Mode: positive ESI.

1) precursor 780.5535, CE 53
    56.050=13 C3H6N+
    58.065=4 C3H8N+
    60.081=23 C3H10N+
    71.073=59
    86.097=100 C5H12N+
    98.984=93 H4O4P+
    104.107=10 C5H14NO+
    125.000=64 C2H6O4P+
    184.074=70 C5H15NO4P+
    780.555=68 precursor
Call: Lipid: PC 36:5 (C44H78NO8P, [M+H]+). Eluted at 488 s.

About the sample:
Acquired on: Thermo Q Exactive Orbitrap
Preparation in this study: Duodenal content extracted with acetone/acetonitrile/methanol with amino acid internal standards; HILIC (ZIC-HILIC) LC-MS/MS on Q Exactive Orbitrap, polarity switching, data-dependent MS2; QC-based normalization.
Run type: pooled QC
This injection: sample source: Quality Control; chromatography: HILIC; Merck SeQuant ZIC-HILIC (150 x 2.1 mm, 5 µm); treatment group: Quality Control; material: Duodenum
Title: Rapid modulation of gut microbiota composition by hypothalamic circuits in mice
